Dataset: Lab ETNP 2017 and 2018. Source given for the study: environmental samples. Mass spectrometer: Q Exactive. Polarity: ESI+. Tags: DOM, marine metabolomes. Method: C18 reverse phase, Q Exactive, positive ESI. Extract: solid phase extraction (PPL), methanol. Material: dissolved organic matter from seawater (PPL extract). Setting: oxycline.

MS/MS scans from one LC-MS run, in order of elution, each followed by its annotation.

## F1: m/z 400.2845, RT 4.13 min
79.0535:7[C6H7+] 81.0691:12[C6H9+] 91.0542:5[C7H7+] 93.0699:14[C7H9+] 94.0651:35[C6H8N+] 95.0854:6[C7H11+] 96.0807:13[C6H10N+] 97.0648:5[C6H9O+] 105.0699:17[C8H9+] 107.0854:8[C8H11+] 108.0807:6[C7H10N+] 109.0648:6[C7H9O+] 119.0855:12[C9H11+] 120.0807:6[C8H10N+] 131.0855:8[C10H11+] 133.1012:9[C10H13+] 143.0856:10[C11H11+] 145.1010:15[C11H13+] 146.0963:6[C10H12N+] 147.1167:5[C11H15+] 148.1121:4[C10H14N+] 157.1012:10[C12H13+] 158.0966:6[C11H12N+] 159.1168:16[C12H15+] 160.1121:19[C11H14N+] 161.1313:5 169.1011:5[C13H13+] 171.1167:4[C13H15+] 174.1282:6[C12H16N+] 178.1226:13[C11H16NO+] 186.1275:5[C13H16N+] 204.1382:14[C13H18NO+] 222.1493:5[C13H20NO2+] 364.2634:28[C25H34NO+ loss of 2 H2O] 382.2741:100[C25H36NO2+ loss of H2O] 400.2849:83[precursor]
Annotation: C25H38NO3+; most likely C25H37NO3 as [M+H]+. No structure assigned.

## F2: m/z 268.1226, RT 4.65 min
182.0496:34[C6H8N5S+ loss of C5H10O] 194.0495:95[C7H8N5S+ loss of C4H10O] 250.1121:43[C11H16N5S+ loss of H2O] 268.1227:100[precursor]
Annotation: C11H18N5OS+; most likely C11H17N5OS as [M+H]+. No structure assigned.
Candidates for C11H17N5OS [M+H]+, with the chance of each: 0.10 CSc1nc(NCCC(C)(C)O)c2[nH]cnc2n1 (in silico) | 0.90 not listed

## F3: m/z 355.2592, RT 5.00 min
98.0963:2[C6H12N+] 208.1702:2[C13H22NO+] 230.1901:3[C16H24N+] 248.2010:2[C16H26NO+] 289.2271:1[C18H29N2O+ loss of CH6O3] 301.2279:3[C19H29N2O+ loss of 3 H2O] 307.2380:10[C18H31N2O2+ loss of CH4O2] 319.2382:28[C19H31N2O2+ loss of 2 H2O] 325.2477:5[C18H33N2O3+ loss of CH2O] 337.2488:29[C19H33N2O3+ loss of H2O] 355.2595:100[precursor]
Annotation: C19H35N2O4+; most likely C19H34N2O4 as [M+H]+. No structure assigned.

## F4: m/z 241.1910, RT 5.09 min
95.0858:1 110.0599:3[C6H8NO+] 121.1013:1[C9H13+] 123.0808:2[C8H11O+] 124.0754:2[C7H10NO+] 125.0959:1 135.1171:1 163.1118:1[C11H15O+ loss of C2H10N2O] 170.1044:1 180.1382:18[C11H18NO+ loss of C2H7NO] 181.0481:1 193.1706:1 199.9965:2 205.1233:1 218.0072:1 223.1806:15[C13H23N2O+ loss of H2O] 224.1646:31[C13H22NO2+ loss of NH3] 241.1911:100[precursor]
Annotation: The ion is C13H25N2O2+.

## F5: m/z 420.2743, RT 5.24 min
147.1171:4 163.0755:5[C10H11O2+] 173.1324:5[C13H17+] 382.2381:3 384.2536:18[C24H34NO3+ loss of 2 H2O] 402.2641:100[C24H36NO4+ loss of H2O] 420.2764:26[precursor]
Annotation: C24H38NO5+; most likely C24H37NO5 as [M+H]+. No structure assigned.

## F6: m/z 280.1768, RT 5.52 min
178.1337:6[C10H16N3+] 203.1291:100[C11H15N4+ loss of C2H7NO2] 206.1289:19[C11H16N3O+ loss of C2H6N2O] 220.0602:3 231.1242:73[C12H15N4O+ loss of CH7NO] 238.1550:3 248.1507:21[C12H18N5O+ loss of CH4O] 263.1504:19[C13H19N4O2+ loss of NH3] 280.1769:80[precursor]
Annotation: C13H22N5O2+; most likely C13H21N5O2 as [M+H]+. No structure assigned.

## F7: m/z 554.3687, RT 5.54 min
93.0701:2[C7H9+] 95.0857:1[C7H11+] 109.1015:7[C8H13+] 110.0965:13[C7H12N+] 125.0602:1[C7H9O2+] 128.1069:7[C7H14NO+] 423.9976:2 518.3476:5[C30H48NO6+ loss of 2 H2O] 536.3567:13[C30H50NO7+ loss of H2O] 554.3696:100[precursor]
Annotation: Ion C30H52NO8+; neutral C30H51NO8, RDBE 6; structure open.

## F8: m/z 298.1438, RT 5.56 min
82.0653:4 94.0652:26[C6H8N+] 110.0601:38[C6H8NO+] 131.0855:4[C10H11+] 138.0550:100[C7H8NO2+] 145.0648:54[C10H9O+] 210.1282:4 252.1382:20[C17H18NO+ loss of CH2O2] 280.1332:7[C18H18NO2+ loss of H2O] 298.1442:13[precursor]
Annotation: C18H20NO3+; most likely C18H19NO3 as [M+H]+. No structure assigned. Class: Indanes.

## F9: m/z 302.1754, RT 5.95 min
107.0492:10[C7H7O+] 135.0805:100[C9H11O+] 267.1380:12[C18H19O2+ loss of H2O + NH3] 293.2350:7 302.1757:58[precursor]
Annotation: The ion is C18H24NO3+. Class: Benzene and substituted derivatives.

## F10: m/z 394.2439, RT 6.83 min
85.0287:5[C4H5O2+] 85.1013:7[C6H13+] 127.0393:4[C6H7O3+] 144.0658:7[C6H10NO3+] 145.0497:7[C6H9O4+] 162.0763:18[C6H12NO4+] 180.0867:13[C6H14NO5+] 190.0711:4[C7H12NO5+] 208.0818:28[C7H14NO6+] 226.0924:100[C7H16NO7+] 376.2333:8[C18H34NO7+ loss of H2O] 394.2444:14[precursor]
Annotation: The ion is C18H36NO8+.

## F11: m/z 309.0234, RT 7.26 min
183.0920:3 184.0995:25[C12H12N2+•] 212.0941:7 263.0180:100[C12H12BrN2+ loss of CH2O2] 291.0128:59[C13H12BrN2O+ loss of H2O] 309.0233:87[precursor]
Annotation: C13H14BrN2O2+; most likely C13H13BrN2O2 as [M+H]+. No structure assigned.

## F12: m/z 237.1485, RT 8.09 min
81.0701:17[C6H9+] 93.0699:17[C7H9+] 95.0858:21[C7H11+] 97.0648:18[C6H9O+] 105.0700:26[C8H9+] 107.0856:34[C8H11+] 109.0648:17[C7H9O+] 109.1012:18[C8H13+] 119.0856:28[C9H11+] 121.0648:26[C8H9O+] 121.1012:38[C9H13+] 123.0807:24[C8H11O+] 131.0855:18[C10H11+] 133.1012:24[C10H13+] 135.0806:37[C9H11O+] 135.1167:30[C10H15+] 137.0959:26[C9H13O+] 139.0753:43[C8H11O2+ loss of C6H10O] 145.1014:21[C11H13+ loss of C3H8O3] 149.0598:31[C9H9O2+ loss of C5H12O] 149.0960:25[C10H13O+ loss of C4H8O2] 149.1324:14 159.1170:39[C12H15+ loss of C2H6O3] 163.0757:24[C10H11O2+ loss of C4H10O] 163.1118:34[C11H15O+ loss of C3H6O2] 172.9773:16 173.1326:29[C13H17+ loss of CH2O2 + H2O] 177.0910:27[C11H13O2+ loss of C3H8O] 177.1275:38[C12H17O+ loss of C2H4O2] 179.1069:28[C11H15O2+ loss of C3H6O] 191.1432:51[C13H19O+ loss of CH2O2] 201.1275:13[C14H17O+ loss of 2 H2O] 205.0851:19 219.1382:83[C14H19O2+ loss of H2O] 219.1738:26 237.1481:100[precursor]
Annotation: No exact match. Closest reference: Walleminone, C=C1CC(O)C(O)C(C)C(=O)CC2C1CC2(C)C ([M+H-H2O]+ 235.1693), shifted by +1.9793 (+O -CH2). Ion formula C14H21O3+. The link is tentative.

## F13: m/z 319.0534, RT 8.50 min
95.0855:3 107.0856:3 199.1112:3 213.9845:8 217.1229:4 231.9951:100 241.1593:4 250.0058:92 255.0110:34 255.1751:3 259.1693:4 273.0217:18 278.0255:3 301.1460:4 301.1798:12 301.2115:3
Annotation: No annotation.

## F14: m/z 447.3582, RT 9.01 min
84.0809:54[C5H10N+] 114.0914:27[C6H12NO+] 143.1179:100[C7H15N2O+] 187.1078:20[C8H15N2O3+] 211.1805:37[C12H23N2O+] 255.1704:19[C13H23N2O3+] 403.3687:25[C26H47N2O+ loss of CO2] 447.3586:29[precursor]
Annotation: The ion is C27H47N2O3+.

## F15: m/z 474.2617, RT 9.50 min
79.0545:17[C6H7+] 81.0701:17[C6H9+] 83.0855:6[C6H11+] 91.0542:21[C7H7+] 93.0698:19[C7H9+] 95.0856:16[C7H11+] 98.9845:9[H4O4P+] 104.1243:4 105.0698:17[C8H9+] 107.0854:15[C8H11+] 109.1017:6[C8H13+] 117.0699:10[C9H9+] 119.0853:21[C9H11+] 121.1013:11[C9H13+] 131.0856:13[C10H11+] 133.1012:16[C10H13+] 135.1162:8[C10H15+] 147.1168:10[C11H15+] 157.1012:6[C12H13+] 159.1176:5[C12H15+] 161.1328:14[C12H17+] 171.1168:6[C13H15+] 175.1477:5[C13H19+] 198.0529:7[C5H13NO5P+] 199.1483:6[C15H19+] 213.1619:5 241.1971:6 302.2480:16[C20H32NO+] 310.1336:5 333.2426:100[C21H33O3+] 474.2571:7[precursor]
Annotation: Level 3: LPE 18:4 | C23H40NO7P | [M+H]+.

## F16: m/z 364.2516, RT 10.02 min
79.0544:4 81.0701:4[C6H9+] 82.0653:17[C5H8N+] 83.0856:5[C6H11+] 93.0699:6[C7H9+] 95.0856:4[C7H11+] 96.0808:7[C6H10N+] 97.1011:4 107.0853:4 124.0064:7[C2H6NO3S+] 138.0219:8[C3H8NO3S+] 150.0219:14[C4H8NO3S+] 264.2686:73[C18H34N+ loss of H4O4S] 346.2411:100[C18H36NO3S+ loss of H2O]
Annotation: C18H38NO4S+; most likely C18H37NO4S as [M+H]+. No structure assigned.
Candidates for C18H37NO4S [M+H]+, with the chance of each: 0.20 CCCCCCCCCCCCCC=CC(O)C(N)CS(=O)(=O)O (in silico) | 0.80 not listed

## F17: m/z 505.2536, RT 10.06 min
81.0698:6[C6H9+] 83.0856:4[C6H11+] 93.0698:4[C7H9+] 95.0855:5[C7H11+] 97.1010:5[C7H13+] 109.1015:3 115.0365:3 121.1010:6[C9H13+] 135.1163:5[C10H15+] 176.9922:48[C3H7NaO5P+] 195.0029:91[C3H9NaO6P+] 269.0398:7 311.2583:52[C19H35O3+] 351.2500:3 413.2068:17[C19H35NaO6P+ loss of C3H8O3] 431.2170:4[C19H37NaO7P+ loss of C3H6O2] 487.2440:9[C22H41NaO8P+ loss of H2O] 505.2535:100[precursor]
Annotation: [M+Na]+ of LPG 16:1, C22H43O9P.

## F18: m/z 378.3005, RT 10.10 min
81.0700:36[C6H9+] 83.0856:13[C6H11+] 91.0543:12[C7H7+] 93.0700:26[C7H9+] 95.0855:49[C7H11+] 105.0700:51[C8H9+] 107.0856:36[C8H11+] 109.1014:24[C8H13+] 119.0856:55[C9H11+] 121.1012:20[C9H13+] 124.0063:26 131.0856:95[C10H11+] 133.1014:35[C10H13+] 135.1169:19[C10H15+] 143.0857:38[C11H11+] 145.1013:87[C11H13+] 147.1171:12[C11H15+] 155.0852:16[C12H11+] 157.1010:30[C12H13+] 159.1169:48[C12H15+] 161.0963:16[C11H13O+] 171.1169:16[C13H15+] 173.1321:27[C13H17+] 185.1326:16[C14H17+] 195.1175:15[C15H15+] 199.1473:12[C15H19+] 285.2207:29[C20H29O+ loss of C3H11NO2] 297.2589:14[C22H33+ loss of CH7NO3] 301.2534:32[C21H33O+ loss of C2H7NO2] 302.2476:26[C20H32NO+ loss of C3H8O2] 303.2323:35[C20H31O2+ loss of C3H9NO] 325.2526:81[C23H33O+ loss of 2 H2O + NH3] 342.2803:33[C23H36NO+ loss of 2 H2O] 343.2633:100[C23H35O2+ loss of H2O + NH3] 360.2902:17[C23H38NO2+ loss of H2O] 361.2740:24[C23H37O3+ loss of NH3]
Annotation: The ion is C23H40NO3+.
